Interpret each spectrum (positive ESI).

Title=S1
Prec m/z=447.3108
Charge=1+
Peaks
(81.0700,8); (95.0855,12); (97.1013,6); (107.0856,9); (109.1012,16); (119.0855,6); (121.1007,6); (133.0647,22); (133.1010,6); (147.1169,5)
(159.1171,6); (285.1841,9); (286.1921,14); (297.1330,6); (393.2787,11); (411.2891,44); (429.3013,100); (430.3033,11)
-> The ion is C27H43O5+. Class: Steroids and steroid derivatives. Confidence 1.00. RT = 5.2 min.
Peak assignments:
- 429.3013 = C27H41O4+ loss of H2O
- 411.2891 = C27H39O3+ loss of 2 H2O
- 393.2787 = C27H37O2+ loss of 3 H2O
- 286.1921 = C19H26O2+•
- 285.1841 = C19H25O2+ loss of C8H18O3
- 159.1171 = C12H15+
- 147.1169 = C11H15+
- 133.1010 = C10H13+
- 133.0647 = C9H9O+
- 121.1007 = C9H13+
- 119.0855 = C9H11+
- 109.1012 = C8H13+
- 107.0856 = C8H11+
- 97.1013 = C7H13+
- 95.0855 = C7H11+
- 81.0700 = C6H9+

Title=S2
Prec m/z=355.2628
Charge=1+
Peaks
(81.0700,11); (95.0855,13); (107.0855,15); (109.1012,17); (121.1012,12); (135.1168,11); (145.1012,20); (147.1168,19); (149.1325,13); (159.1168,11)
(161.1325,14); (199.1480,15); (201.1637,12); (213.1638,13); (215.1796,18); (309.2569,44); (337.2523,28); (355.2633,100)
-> The ion is C24H35O2+. Class: Steroids and steroid derivatives. Confidence 1.00. RT = 5.2 min.
Peak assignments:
- 355.2633 = C24H35O2+ precursor
- 337.2523 = C24H33O+ loss of H2O
- 309.2569 = C23H33+ loss of CH2O2
- 215.1796 = C16H23+ loss of C8H12O2
- 213.1638 = C16H21+ loss of C8H14O2
- 201.1637 = C15H21+ loss of C9H14O2
- 199.1480 = C15H19+ loss of C9H16O2
- 161.1325 = C12H17+ loss of C12H18O2
- 159.1168 = C12H15+ loss of C12H20O2
- 149.1325 = C11H17+
- 147.1168 = C11H15+
- 145.1012 = C11H13+
- 135.1168 = C10H15+
- 121.1012 = C9H13+
- 109.1012 = C8H13+
- 107.0855 = C8H11+
- 95.0855 = C7H11+
- 81.0700 = C6H9+

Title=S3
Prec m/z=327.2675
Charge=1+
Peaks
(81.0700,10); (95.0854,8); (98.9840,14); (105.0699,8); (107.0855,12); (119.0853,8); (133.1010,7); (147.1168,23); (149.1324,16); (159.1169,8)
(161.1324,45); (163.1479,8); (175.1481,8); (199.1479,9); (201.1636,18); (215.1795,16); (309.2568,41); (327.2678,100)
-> The ion is C23H35O+. Class: Steroids and steroid derivatives. Confidence 1.00. RT = 5.3 min.
Peak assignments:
- 327.2678 = C23H35O+ precursor
- 309.2568 = C23H33+ loss of H2O
- 215.1795 = C16H23+ loss of C7H12O
- 201.1636 = C15H21+ loss of C8H14O
- 199.1479 = C15H19+ loss of C8H16O
- 175.1481 = C13H19+ loss of C10H16O
- 163.1479 = C12H19+ loss of C11H16O
- 161.1324 = C12H17+ loss of C11H18O
- 159.1169 = C12H15+ loss of C11H20O
- 149.1324 = C11H17+ loss of C12H18O
- 147.1168 = C11H15+ loss of C12H20O
- 133.1010 = C10H13+ loss of C13H22O
- 119.0853 = C9H11+
- 107.0855 = C8H11+
- 105.0699 = C8H9+
- 95.0854 = C7H11+
- 81.0700 = C6H9+

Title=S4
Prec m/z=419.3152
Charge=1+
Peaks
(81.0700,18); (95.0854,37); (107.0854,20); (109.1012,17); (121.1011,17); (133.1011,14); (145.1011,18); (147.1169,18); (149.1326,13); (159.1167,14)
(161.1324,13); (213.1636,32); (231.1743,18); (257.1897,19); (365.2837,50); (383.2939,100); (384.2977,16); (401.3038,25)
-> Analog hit: 5beta-Bufol | CC(CCCC(C)(O)CO)C1CCC2C3C(O)CC4CC(O)CCC4(C)C3CC(O)C12C | [M+H-2H2O]+ | delta +1.9793 | +O -CH2. That gives C26H43O4+. The link is tentative. RT = 5.3 min.
Peak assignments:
- 401.3038 = C26H41O3+ loss of H2O
- 383.2939 = C26H39O2+ loss of 2 H2O
- 365.2837 = C26H37O+ loss of 3 H2O
- 257.1897 = C18H25O+ loss of C8H18O3
- 213.1636 = C16H21+
- 161.1324 = C12H17+
- 159.1167 = C12H15+
- 149.1326 = C11H17+
- 147.1169 = C11H15+
- 145.1011 = C11H13+
- 133.1011 = C10H13+
- 121.1011 = C9H13+
- 109.1012 = C8H13+
- 107.0854 = C8H11+
- 95.0854 = C7H11+

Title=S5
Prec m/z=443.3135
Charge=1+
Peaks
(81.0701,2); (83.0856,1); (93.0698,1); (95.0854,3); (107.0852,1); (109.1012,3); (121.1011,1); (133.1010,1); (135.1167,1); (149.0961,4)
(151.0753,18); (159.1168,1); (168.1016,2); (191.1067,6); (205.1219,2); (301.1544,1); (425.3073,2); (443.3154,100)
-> The ion is C28H43O4+. Class: Prenol lipids. Confidence 0.99. RT = 5.3 min.
Possible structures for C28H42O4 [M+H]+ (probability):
- CC(=CCCC(C)=CCCC1(C)CCc2cc(O)c(C)c(C)c2O1)CCC=C(CO)CO 0.10
- CC(=CCCC1(C)CCc2c(C)c(O)cc(C)c2O1)CCC=C(C)CCCC(C)C(=O)O 0.04
- COc1cc(C)c2c(c1)CCC(C)(CCC=C(C)CCC=C(C)CCCC(C)C(=O)O)O2 0.03
- something else 0.83
Peak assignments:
- 443.3154 = C28H43O4+ precursor
- 425.3073 = C28H41O3+ loss of H2O
- 205.1219 = C13H17O2+
- 191.1067 = C12H15O2+
- 159.1168 = C12H15+
- 151.0753 = C9H11O2+
- 149.0961 = C10H13O+
- 135.1167 = C10H15+
- 133.1010 = C10H13+
- 121.1011 = C9H13+
- 109.1012 = C8H13+
- 107.0852 = C8H11+
- 95.0854 = C7H11+
- 93.0698 = C7H9+
- 83.0856 = C6H11+
- 81.0701 = C6H9+

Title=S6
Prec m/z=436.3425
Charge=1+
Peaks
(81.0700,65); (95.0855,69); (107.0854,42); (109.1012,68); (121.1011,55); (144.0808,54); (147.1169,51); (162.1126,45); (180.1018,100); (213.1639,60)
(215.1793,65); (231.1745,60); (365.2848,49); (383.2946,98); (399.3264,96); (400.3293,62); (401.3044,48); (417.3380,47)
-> The ion is C26H46NO4+. Confidence 1.00. RT = 5.3 min.
Peak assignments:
- 401.3044 = C26H41O3+ loss of H2O + NH3
- 383.2946 = C26H39O2+ loss of 2 H2O + NH3
- 365.2848 = C26H37O+ loss of H9NO3
- 231.1745 = C16H23O+
- 215.1793 = C16H23+
- 213.1639 = C16H21+
- 180.1018 = C10H14NO2+
- 162.1126 = C7H16NO3+
- 147.1169 = C11H15+
- 121.1011 = C9H13+
- 109.1012 = C8H13+
- 107.0854 = C8H11+
- 95.0855 = C7H11+
- 81.0700 = C6H9+

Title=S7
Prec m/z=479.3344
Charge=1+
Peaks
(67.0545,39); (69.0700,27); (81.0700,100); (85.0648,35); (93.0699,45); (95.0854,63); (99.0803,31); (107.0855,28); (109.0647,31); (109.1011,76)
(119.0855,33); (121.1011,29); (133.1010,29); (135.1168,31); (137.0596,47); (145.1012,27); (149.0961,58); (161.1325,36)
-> Likely formula C28H46O6 ([M+H]+, ion C28H47O6+). Confidence 0.83. RT = 5.3 min.
Peak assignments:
- 161.1325 = C12H17+
- 149.0961 = C10H13O+
- 145.1012 = C11H13+
- 137.0596 = C8H9O2+
- 135.1168 = C10H15+
- 133.1010 = C10H13+
- 121.1011 = C9H13+
- 119.0855 = C9H11+
- 109.1011 = C8H13+
- 109.0647 = C7H9O+
- 107.0855 = C8H11+
- 99.0803 = C6H11O+
- 95.0854 = C7H11+
- 93.0699 = C7H9+
- 85.0648 = C5H9O+
- 81.0700 = C6H9+
- 69.0700 = C5H9+
- 67.0545 = C5H7+

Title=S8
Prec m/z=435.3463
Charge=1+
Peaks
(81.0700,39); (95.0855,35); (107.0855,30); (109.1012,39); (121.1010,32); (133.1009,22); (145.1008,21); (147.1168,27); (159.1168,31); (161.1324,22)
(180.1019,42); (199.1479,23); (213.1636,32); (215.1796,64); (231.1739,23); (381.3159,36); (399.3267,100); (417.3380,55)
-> The ion is C27H47O4+. Class: Steroids and steroid derivatives. Confidence 1.00. RT = 5.3 min.
Peak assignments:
- 417.3380 = C27H45O3+ loss of H2O
- 399.3267 = C27H43O2+ loss of 2 H2O
- 381.3159 = C27H41O+ loss of 3 H2O
- 231.1739 = C16H23O+
- 215.1796 = C16H23+
- 213.1636 = C16H21+
- 199.1479 = C15H19+
- 161.1324 = C12H17+
- 159.1168 = C12H15+
- 147.1168 = C11H15+
- 145.1008 = C11H13+
- 133.1009 = C10H13+
- 121.1010 = C9H13+
- 109.1012 = C8H13+
- 107.0855 = C8H11+
- 95.0855 = C7H11+
- 81.0700 = C6H9+

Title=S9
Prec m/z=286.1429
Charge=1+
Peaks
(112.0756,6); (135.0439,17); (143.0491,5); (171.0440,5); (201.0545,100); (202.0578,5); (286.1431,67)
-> C17H19NO3, seen as [M+H]+. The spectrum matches Piperine, O=C(C=CC=Cc1ccc2c(c1)OCO2)N1CCCCC1 (MSI level 2). (Alkaloids and derivatives). RT = 5.3 min.
Peak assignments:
- 286.1431 = C17H20NO3+ precursor
- 201.0545 = C12H9O3+ (piece *C(=O)C=CC=Cc1ccc2c(c1)OCO2)
- 171.0440 = C11H7O2+ loss of C6H13NO
- 143.0491 = C10H7O+ loss of C7H13NO2
- 135.0439 = C8H7O2+ loss of C9H13NO
- 112.0756 = C6H10NO+ (piece *C(=O)N1CCCCC1)

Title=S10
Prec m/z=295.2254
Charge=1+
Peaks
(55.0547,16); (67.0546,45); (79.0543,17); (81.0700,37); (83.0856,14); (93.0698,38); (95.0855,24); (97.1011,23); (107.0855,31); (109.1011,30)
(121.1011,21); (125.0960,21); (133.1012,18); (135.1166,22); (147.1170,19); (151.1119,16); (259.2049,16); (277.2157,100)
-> The ion is C18H31O3+. Confidence 1.00. RT = 5.3 min.
Peak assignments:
- 277.2157 = C18H29O2+ loss of H2O
- 259.2049 = C18H27O+ loss of 2 H2O
- 151.1119 = C10H15O+ loss of C8H16O2
- 147.1170 = C11H15+ loss of C7H16O3
- 135.1166 = C10H15+ loss of C8H16O3
- 133.1012 = C10H13+ loss of C8H18O3
- 125.0960 = C8H13O+ loss of C10H18O2
- 121.1011 = C9H13+ loss of C9H18O3
- 109.1011 = C8H13+ loss of C10H18O3
- 107.0855 = C8H11+ loss of C10H20O3
- 97.1011 = C7H13+ loss of C11H18O3
- 95.0855 = C7H11+
- 93.0698 = C7H9+
- 83.0856 = C6H11+
- 81.0700 = C6H9+
- 79.0543 = C6H7+
- 67.0546 = C5H7+
- 55.0547 = C4H7+

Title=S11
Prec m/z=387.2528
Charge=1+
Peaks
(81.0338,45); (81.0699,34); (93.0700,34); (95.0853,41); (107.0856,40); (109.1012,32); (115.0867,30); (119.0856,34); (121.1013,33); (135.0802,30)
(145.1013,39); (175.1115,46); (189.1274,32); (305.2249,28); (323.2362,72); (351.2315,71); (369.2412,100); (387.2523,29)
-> The ion is C24H35O4+. Class: Steroids and steroid derivatives. Confidence 1.00. RT = 5.3 min.
Peak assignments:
- 387.2523 = C24H35O4+ precursor
- 369.2412 = C24H33O3+ loss of H2O
- 351.2315 = C24H31O2+ loss of 2 H2O
- 323.2362 = C23H31O+ loss of CH2O2 + H2O
- 305.2249 = C23H29+ loss of CH6O4
- 189.1274 = C13H17O+ loss of C11H18O3
- 175.1115 = C12H15O+
- 145.1013 = C11H13+
- 135.0802 = C9H11O+
- 121.1013 = C9H13+
- 119.0856 = C9H11+
- 109.1012 = C8H13+
- 107.0856 = C8H11+
- 95.0853 = C7H11+
- 93.0700 = C7H9+
- 81.0699 = C6H9+
- 81.0338 = C5H5O+

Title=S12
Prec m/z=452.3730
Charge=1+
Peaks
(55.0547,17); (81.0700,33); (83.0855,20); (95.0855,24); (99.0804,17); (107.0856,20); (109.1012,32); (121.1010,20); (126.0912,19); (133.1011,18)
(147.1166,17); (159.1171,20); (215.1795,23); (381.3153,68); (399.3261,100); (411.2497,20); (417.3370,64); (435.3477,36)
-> The ion is C27H50NO4+. Class: Steroids and steroid derivatives. Confidence 0.98. RT = 5.4 min.
Peak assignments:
- 435.3477 = C27H47O4+ loss of NH3
- 417.3370 = C27H45O3+ loss of H2O + NH3
- 399.3261 = C27H43O2+ loss of 2 H2O + NH3
- 381.3153 = C27H41O+ loss of H9NO3
- 215.1795 = C16H23+
- 159.1171 = C12H15+
- 147.1166 = C11H15+
- 133.1011 = C10H13+
- 121.1010 = C9H13+
- 109.1012 = C8H13+
- 107.0856 = C8H11+
- 99.0804 = C6H11O+
- 95.0855 = C7H11+
- 83.0855 = C6H11+
- 81.0700 = C6H9+
- 55.0547 = C4H7+

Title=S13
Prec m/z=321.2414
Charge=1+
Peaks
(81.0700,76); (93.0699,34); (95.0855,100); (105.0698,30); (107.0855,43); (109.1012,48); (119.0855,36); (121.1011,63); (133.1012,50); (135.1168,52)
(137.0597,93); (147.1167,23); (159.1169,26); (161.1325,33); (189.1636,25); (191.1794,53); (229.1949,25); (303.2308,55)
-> Likely formula C20H32O3 ([M+H]+, ion C20H33O3+). Confidence 0.82. RT = 5.4 min.
Peak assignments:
- 303.2308 = C20H31O2+ loss of H2O
- 229.1949 = C17H25+ loss of C3H8O3
- 191.1794 = C14H23+ loss of C6H10O3
- 189.1636 = C14H21+ loss of C6H12O3
- 161.1325 = C12H17+ loss of C8H16O3
- 159.1169 = C12H15+ loss of C8H18O3
- 147.1167 = C11H15+ loss of C9H18O3
- 137.0597 = C8H9O2+ loss of C12H24O
- 135.1168 = C10H15+ loss of C10H18O3
- 133.1012 = C10H13+ loss of C10H20O3
- 121.1011 = C9H13+
- 119.0855 = C9H11+
- 109.1012 = C8H13+
- 107.0855 = C8H11+
- 105.0698 = C8H9+
- 95.0855 = C7H11+
- 93.0699 = C7H9+
- 81.0700 = C6H9+

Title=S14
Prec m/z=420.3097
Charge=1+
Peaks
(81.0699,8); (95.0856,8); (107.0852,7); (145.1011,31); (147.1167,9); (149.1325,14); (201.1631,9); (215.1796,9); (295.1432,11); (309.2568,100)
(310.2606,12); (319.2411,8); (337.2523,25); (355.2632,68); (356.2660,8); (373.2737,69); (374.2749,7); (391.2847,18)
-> The ion is C25H42NO4+. Class: Steroids and steroid derivatives. Confidence 1.00. RT = 5.4 min.
Peak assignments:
- 391.2847 = C24H39O4+ loss of CH3N
- 373.2737 = C24H37O3+ loss of CH5NO
- 355.2632 = C24H35O2+ loss of CH7NO2
- 337.2523 = C24H33O+ loss of CH9NO3
- 319.2411 = C24H31+ loss of CH11NO4
- 309.2568 = C23H33+ loss of C2H9NO4
- 215.1796 = C16H23+
- 201.1631 = C15H21+
- 149.1325 = C11H17+
- 147.1167 = C11H15+
- 145.1011 = C11H13+
- 107.0852 = C8H11+
- 95.0856 = C7H11+
- 81.0699 = C6H9+

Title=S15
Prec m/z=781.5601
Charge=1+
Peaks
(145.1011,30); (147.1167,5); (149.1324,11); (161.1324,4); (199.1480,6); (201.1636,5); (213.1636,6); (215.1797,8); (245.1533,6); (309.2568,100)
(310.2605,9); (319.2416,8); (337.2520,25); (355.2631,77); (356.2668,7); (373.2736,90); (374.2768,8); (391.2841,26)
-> The ion is C48H77O8+. Class: Steroids and steroid derivatives. Confidence 1.00. RT = 5.4 min.
Peak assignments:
- 391.2841 = C24H39O4+
- 373.2736 = C24H37O3+
- 355.2631 = C24H35O2+
- 337.2520 = C24H33O+
- 319.2416 = C24H31+
- 309.2568 = C23H33+
- 245.1533 = C16H21O2+
- 215.1797 = C16H23+
- 213.1636 = C16H21+
- 201.1636 = C15H21+
- 199.1480 = C15H19+
- 161.1324 = C12H17+
- 149.1324 = C11H17+
- 147.1167 = C11H15+
- 145.1011 = C11H13+

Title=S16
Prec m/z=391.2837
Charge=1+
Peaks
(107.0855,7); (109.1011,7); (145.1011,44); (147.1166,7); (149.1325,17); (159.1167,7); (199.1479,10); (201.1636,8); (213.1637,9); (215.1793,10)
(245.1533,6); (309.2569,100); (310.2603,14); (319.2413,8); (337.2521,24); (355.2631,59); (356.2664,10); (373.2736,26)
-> Putatively 12-Ketolithocholic acid (C24H38O4, [M+H]+): CC(CCC(=O)O)C1CCC2C3CCC4CC(O)CCC4(C)C3CC(=O)C12C. (Lipids and lipid-like molecules / Steroids and steroid derivatives) Possibly an in-source product of S14. RT = 5.4 min.
Peak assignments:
- 373.2736 = C24H37O3+ loss of H2O
- 355.2631 = C24H35O2+ loss of 2 H2O
- 337.2521 = C24H33O+ loss of 3 H2O
- 319.2413 = C24H31+ loss of H8O4
- 309.2569 = C23H33+ loss of CH6O4
- 245.1533 = C16H21O2+ loss of C8H18O2
- 215.1793 = C16H23+ loss of C8H16O4
- 213.1637 = C16H21+ loss of C8H18O4
- 201.1636 = C15H21+ loss of C9H18O4
- 199.1479 = C15H19+ loss of C9H20O4
- 159.1167 = C12H15+
- 149.1325 = C11H17+
- 147.1166 = C11H15+
- 145.1011 = C11H13+
- 109.1011 = C8H13+
- 107.0855 = C8H11+

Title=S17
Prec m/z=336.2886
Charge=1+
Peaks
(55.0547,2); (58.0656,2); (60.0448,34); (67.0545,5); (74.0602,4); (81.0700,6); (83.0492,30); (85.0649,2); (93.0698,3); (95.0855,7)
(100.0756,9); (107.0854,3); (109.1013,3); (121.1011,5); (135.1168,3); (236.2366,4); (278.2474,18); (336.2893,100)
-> The ion is C21H38NO2+. Confidence 0.99. RT = 5.5 min.
Peak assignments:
- 336.2893 = C21H38NO2+ precursor
- 278.2474 = C18H32NO+ loss of C3H6O
- 236.2366 = C16H30N+ loss of C5H8O2
- 135.1168 = C10H15+
- 121.1011 = C9H13+
- 109.1013 = C8H13+
- 107.0854 = C8H11+
- 100.0756 = C5H10NO+
- 95.0855 = C7H11+
- 93.0698 = C7H9+
- 85.0649 = C5H9O+
- 83.0492 = C5H7O+
- 81.0700 = C6H9+
- 74.0602 = C3H8NO+
- 67.0545 = C5H7+
- 60.0448 = C2H6NO+
- 58.0656 = C3H8N+
- 55.0547 = C4H7+

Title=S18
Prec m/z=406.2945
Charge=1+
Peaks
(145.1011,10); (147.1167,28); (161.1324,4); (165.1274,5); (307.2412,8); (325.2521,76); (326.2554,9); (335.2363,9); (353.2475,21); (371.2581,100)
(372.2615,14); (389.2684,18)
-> The ion is C24H40NO4+. Class: Steroids and steroid derivatives. Confidence 1.00. RT = 5.5 min.
Peak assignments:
- 389.2684 = C24H37O4+ loss of NH3
- 371.2581 = C24H35O3+ loss of H2O + NH3
- 353.2475 = C24H33O2+ loss of 2 H2O + NH3
- 335.2363 = C24H31O+ loss of H9NO3
- 325.2521 = C23H33O+ loss of CH7NO3
- 307.2412 = C23H31+ loss of CH9NO4
- 165.1274 = C11H17O+
- 161.1324 = C12H17+
- 147.1167 = C11H15+
- 145.1011 = C11H13+

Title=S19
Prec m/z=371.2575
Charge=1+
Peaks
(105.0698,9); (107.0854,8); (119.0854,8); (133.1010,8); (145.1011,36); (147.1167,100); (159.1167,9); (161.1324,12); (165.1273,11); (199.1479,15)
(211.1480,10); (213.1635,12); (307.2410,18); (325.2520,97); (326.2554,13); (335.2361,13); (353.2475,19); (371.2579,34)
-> The ion is C24H35O3+. Class: Steroids and steroid derivatives. Confidence 1.00. RT = 5.5 min.
Peak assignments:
- 371.2579 = C24H35O3+ precursor
- 353.2475 = C24H33O2+ loss of H2O
- 335.2361 = C24H31O+ loss of 2 H2O
- 325.2520 = C23H33O+ loss of CH2O2
- 307.2410 = C23H31+ loss of CH2O2 + H2O
- 213.1635 = C16H21+ loss of C8H14O3
- 211.1480 = C16H19+ loss of C8H16O3
- 199.1479 = C15H19+ loss of C9H16O3
- 165.1273 = C11H17O+
- 161.1324 = C12H17+
- 159.1167 = C12H15+
- 147.1167 = C11H15+
- 145.1011 = C11H13+
- 133.1010 = C10H13+
- 119.0854 = C9H11+
- 107.0854 = C8H11+
- 105.0698 = C8H9+

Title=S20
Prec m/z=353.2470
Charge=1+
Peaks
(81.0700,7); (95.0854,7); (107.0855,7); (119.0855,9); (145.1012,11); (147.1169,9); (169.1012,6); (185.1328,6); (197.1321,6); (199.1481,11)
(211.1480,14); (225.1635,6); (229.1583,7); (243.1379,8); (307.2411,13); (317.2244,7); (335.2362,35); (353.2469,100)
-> The ion is C24H33O2+. Class: Steroids and steroid derivatives. Confidence 1.00. Possibly an in-source product of S18. RT = 5.5 min.
Peak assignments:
- 353.2469 = C24H33O2+ precursor
- 335.2362 = C24H31O+ loss of H2O
- 307.2411 = C23H31+ loss of CH2O2
- 243.1379 = C16H19O2+ loss of C8H14
- 229.1583 = C16H21O+ loss of C8H12O
- 225.1635 = C17H21+ loss of C7H12O2
- 211.1480 = C16H19+ loss of C8H14O2
- 199.1481 = C15H19+ loss of C9H14O2
- 197.1321 = C15H17+ loss of C9H16O2
- 185.1328 = C14H17+ loss of C10H16O2
- 169.1012 = C13H13+ loss of C11H20O2
- 147.1169 = C11H15+
- 145.1012 = C11H13+
- 119.0855 = C9H11+
- 107.0855 = C8H11+
- 95.0854 = C7H11+
- 81.0700 = C6H9+

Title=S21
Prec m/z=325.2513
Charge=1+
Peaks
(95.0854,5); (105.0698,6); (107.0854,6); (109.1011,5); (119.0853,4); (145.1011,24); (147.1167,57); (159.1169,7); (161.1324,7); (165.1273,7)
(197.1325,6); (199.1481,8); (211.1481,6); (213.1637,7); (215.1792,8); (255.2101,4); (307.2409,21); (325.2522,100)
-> The ion is C23H33O+. Confidence 0.99. Possibly an in-source product of S18. RT = 5.5 min.
Peak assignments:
- 325.2522 = C23H33O+ precursor
- 307.2409 = C23H31+ loss of H2O
- 255.2101 = C19H27+ loss of C4H6O
- 215.1792 = C16H23+ loss of C7H10O
- 213.1637 = C16H21+ loss of C7H12O
- 211.1481 = C16H19+ loss of C7H14O
- 199.1481 = C15H19+ loss of C8H14O
- 197.1325 = C15H17+ loss of C8H16O
- 165.1273 = C11H17O+ loss of C12H16
- 161.1324 = C12H17+ loss of C11H16O
- 159.1169 = C12H15+ loss of C11H18O
- 147.1167 = C11H15+ loss of C12H18O
- 145.1011 = C11H13+ loss of C12H20O
- 119.0853 = C9H11+
- 109.1011 = C8H13+
- 107.0854 = C8H11+
- 105.0698 = C8H9+
- 95.0854 = C7H11+

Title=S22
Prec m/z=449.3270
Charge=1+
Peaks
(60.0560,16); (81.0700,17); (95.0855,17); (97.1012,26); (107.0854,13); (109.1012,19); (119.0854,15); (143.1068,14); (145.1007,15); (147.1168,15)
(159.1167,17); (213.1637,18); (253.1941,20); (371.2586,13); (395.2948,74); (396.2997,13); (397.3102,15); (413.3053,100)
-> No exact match. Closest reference: trihydroxycholestanoic acid, CC(CCCC(C)C1CCC2C3C(O)CC4CC(O)CCC4(C)C3CC(O)C12C)C(=O)O ([M+H]+ 451.3418), shifted by -2.0157 (-H2). Likely C27H44O5, observed as [M+H]+. Treat the relationship as a lead only. RT = 5.5 min.
Peak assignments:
- 413.3053 = C27H41O3+ loss of 2 H2O
- 395.2948 = C27H39O2+ loss of 3 H2O
- 213.1637 = C16H21+
- 159.1167 = C12H15+
- 147.1168 = C11H15+
- 145.1007 = C11H13+
- 119.0854 = C9H11+
- 109.1012 = C8H13+
- 107.0854 = C8H11+
- 97.1012 = C7H13+
- 95.0855 = C7H11+
- 81.0700 = C6H9+

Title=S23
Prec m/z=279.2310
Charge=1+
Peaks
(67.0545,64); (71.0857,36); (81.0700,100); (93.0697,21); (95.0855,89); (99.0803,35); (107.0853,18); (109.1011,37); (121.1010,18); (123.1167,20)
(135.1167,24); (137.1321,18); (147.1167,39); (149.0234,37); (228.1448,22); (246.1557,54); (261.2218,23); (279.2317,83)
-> The ion is C18H31O2+. Class: Fatty Acyls. Confidence 1.00. RT = 5.5 min.
Peak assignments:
- 279.2317 = C18H31O2+ precursor
- 261.2218 = C18H29O+ loss of H2O
- 147.1167 = C11H15+ loss of C7H16O2
- 137.1321 = C10H17+ loss of C8H14O2
- 135.1167 = C10H15+ loss of C8H16O2
- 123.1167 = C9H15+ loss of C9H16O2
- 121.1010 = C9H13+ loss of C9H18O2
- 109.1011 = C8H13+ loss of C10H18O2
- 107.0853 = C8H11+ loss of C10H20O2
- 99.0803 = C6H11O+ loss of C12H20O
- 95.0855 = C7H11+ loss of C11H20O2
- 93.0697 = C7H9+ loss of C11H22O2
- 81.0700 = C6H9+ loss of C12H22O2
- 71.0857 = C5H11+
- 67.0545 = C5H7+

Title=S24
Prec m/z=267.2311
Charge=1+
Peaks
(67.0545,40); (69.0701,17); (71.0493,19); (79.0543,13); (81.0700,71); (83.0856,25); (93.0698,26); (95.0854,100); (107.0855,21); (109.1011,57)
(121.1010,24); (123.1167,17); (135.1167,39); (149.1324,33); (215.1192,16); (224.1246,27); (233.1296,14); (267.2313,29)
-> The ion is C17H31O2+. Confidence 1.00. RT = 5.5 min.
Peak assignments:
- 267.2313 = C17H31O2+ precursor
- 149.1324 = C11H17+ loss of C6H14O2
- 135.1167 = C10H15+ loss of C7H16O2
- 123.1167 = C9H15+ loss of C8H16O2
- 121.1010 = C9H13+ loss of C8H18O2
- 109.1011 = C8H13+ loss of C9H18O2
- 107.0855 = C8H11+ loss of C9H20O2
- 95.0854 = C7H11+ loss of C10H20O2
- 93.0698 = C7H9+ loss of C10H22O2
- 83.0856 = C6H11+ loss of C11H20O2
- 81.0700 = C6H9+ loss of C11H22O2
- 79.0543 = C6H7+ loss of C11H24O2
- 71.0493 = C4H7O+ loss of C13H24O
- 69.0701 = C5H9+ loss of C12H22O2
- 67.0545 = C5H7+

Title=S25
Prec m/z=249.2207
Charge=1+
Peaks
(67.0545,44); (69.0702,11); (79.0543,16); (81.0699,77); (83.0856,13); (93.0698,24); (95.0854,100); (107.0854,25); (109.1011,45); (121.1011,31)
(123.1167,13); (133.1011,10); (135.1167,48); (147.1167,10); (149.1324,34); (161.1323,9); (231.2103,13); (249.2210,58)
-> The ion is C17H29O+. Confidence 1.00. RT = 5.6 min.
Peak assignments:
- 249.2210 = C17H29O+ precursor
- 231.2103 = C17H27+ loss of H2O
- 161.1323 = C12H17+ loss of C5H12O
- 149.1324 = C11H17+ loss of C6H12O
- 147.1167 = C11H15+ loss of C6H14O
- 135.1167 = C10H15+ loss of C7H14O
- 133.1011 = C10H13+ loss of C7H16O
- 123.1167 = C9H15+ loss of C8H14O
- 121.1011 = C9H13+ loss of C8H16O
- 109.1011 = C8H13+ loss of C9H16O
- 107.0854 = C8H11+ loss of C9H18O
- 95.0854 = C7H11+ loss of C10H18O
- 93.0698 = C7H9+ loss of C10H20O
- 83.0856 = C6H11+ loss of C11H18O
- 81.0699 = C6H9+ loss of C11H20O
- 79.0543 = C6H7+ loss of C11H22O
- 69.0702 = C5H9+ loss of C12H20O
- 67.0545 = C5H7+ loss of C12H22O

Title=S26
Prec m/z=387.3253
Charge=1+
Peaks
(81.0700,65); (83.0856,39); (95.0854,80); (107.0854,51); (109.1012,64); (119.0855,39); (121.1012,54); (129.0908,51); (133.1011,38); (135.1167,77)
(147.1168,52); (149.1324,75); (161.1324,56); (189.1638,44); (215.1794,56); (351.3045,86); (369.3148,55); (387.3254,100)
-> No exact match. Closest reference: 24(S)-hydroxycholesterol, CC(C)C(O)CCC(C)C1CCC2C3CC=C4CC(O)CCC4(C)C3CCC12C ([M+H-H2O]+ 385.3465), shifted by +1.9793 (+O -CH2). That gives C26H43O2+. The formula is firmer than the structure. RT = 5.6 min.
Peak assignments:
- 387.3254 = C26H43O2+ precursor
- 369.3148 = C26H41O+ loss of H2O
- 215.1794 = C16H23+ loss of C10H20O2
- 189.1638 = C14H21+ loss of C12H22O2
- 161.1324 = C12H17+
- 149.1324 = C11H17+
- 147.1168 = C11H15+
- 135.1167 = C10H15+
- 133.1011 = C10H13+
- 129.0908 = C7H13O2+
- 121.1012 = C9H13+
- 119.0855 = C9H11+
- 109.1012 = C8H13+
- 107.0854 = C8H11+
- 95.0854 = C7H11+
- 83.0856 = C6H11+
- 81.0700 = C6H9+

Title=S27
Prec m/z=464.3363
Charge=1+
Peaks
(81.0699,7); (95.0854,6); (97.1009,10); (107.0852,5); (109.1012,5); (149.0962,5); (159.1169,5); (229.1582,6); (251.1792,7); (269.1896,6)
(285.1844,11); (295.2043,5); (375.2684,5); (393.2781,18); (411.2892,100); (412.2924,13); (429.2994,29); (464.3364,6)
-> Likely formula C27H42O5 ([M+NH4]+, ion C27H46NO5+). Class: Steroids and steroid derivatives. Confidence 0.86. RT = 5.6 min.
Peak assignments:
- 464.3364 = C27H46NO5+ precursor
- 429.2994 = C27H41O4+ loss of H2O + NH3
- 411.2892 = C27H39O3+ loss of 2 H2O + NH3
- 393.2781 = C27H37O2+ loss of H9NO3
- 375.2684 = C27H35O+ loss of H11NO4
- 251.1792 = C19H23+
- 229.1582 = C16H21O+
- 159.1169 = C12H15+
- 149.0962 = C10H13O+
- 109.1012 = C8H13+
- 107.0852 = C8H11+
- 97.1009 = C7H13+
- 95.0854 = C7H11+
- 81.0699 = C6H9+

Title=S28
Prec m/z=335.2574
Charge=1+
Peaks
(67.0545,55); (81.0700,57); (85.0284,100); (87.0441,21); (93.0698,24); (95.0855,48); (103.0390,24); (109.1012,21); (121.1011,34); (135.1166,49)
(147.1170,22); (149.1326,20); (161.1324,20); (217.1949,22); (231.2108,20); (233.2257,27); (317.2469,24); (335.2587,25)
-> The ion is C21H35O3+. Confidence 1.00. RT = 5.6 min.
Peak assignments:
- 335.2587 = C21H35O3+ precursor
- 317.2469 = C21H33O2+ loss of H2O
- 233.2257 = C17H29+ loss of C4H6O3
- 231.2108 = C17H27+ loss of C4H8O3
- 217.1949 = C16H25+ loss of C5H10O3
- 161.1324 = C12H17+ loss of C9H18O3
- 149.1326 = C11H17+ loss of C10H18O3
- 147.1170 = C11H15+ loss of C10H20O3
- 135.1166 = C10H15+
- 121.1011 = C9H13+
- 109.1012 = C8H13+
- 103.0390 = C4H7O3+
- 95.0855 = C7H11+
- 93.0698 = C7H9+
- 87.0441 = C4H7O2+
- 85.0284 = C4H5O2+
- 81.0700 = C6H9+
- 67.0545 = C5H7+

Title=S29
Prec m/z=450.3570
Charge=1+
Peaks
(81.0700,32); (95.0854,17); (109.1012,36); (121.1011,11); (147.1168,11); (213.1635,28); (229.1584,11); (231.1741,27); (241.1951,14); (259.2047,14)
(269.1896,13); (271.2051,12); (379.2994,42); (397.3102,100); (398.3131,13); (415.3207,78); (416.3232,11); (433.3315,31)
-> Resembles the [M+NH4]+ spectrum of trihydroxycholestanoic acid (CC(CCCC(C)C1CCC2C3C(O)CC4CC(O)CCC4(C)C3CC(O)C12C)C(=O)O, m/z 468.3684); the precursor differs by -H2O. Ion formula C27H48NO4+. The formula is firmer than the structure. RT = 5.6 min.
Peak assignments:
- 433.3315 = C27H45O4+ loss of NH3
- 415.3207 = C27H43O3+ loss of H2O + NH3
- 397.3102 = C27H41O2+ loss of 2 H2O + NH3
- 379.2994 = C27H39O+ loss of H9NO3
- 241.1951 = C18H25+
- 213.1635 = C16H21+
- 147.1168 = C11H15+
- 121.1011 = C9H13+
- 109.1012 = C8H13+
- 95.0854 = C7H11+
- 81.0700 = C6H9+

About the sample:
Sample origin: Homo sapiens
Mass spectrometer: Q Exactive
Sample: treatment: stored dry (no buffer); method: C18 RP UHPLC positive, Q Exactive; material: stool
Dataset: Neurogerm Core buffer-stored samples.
Keywords: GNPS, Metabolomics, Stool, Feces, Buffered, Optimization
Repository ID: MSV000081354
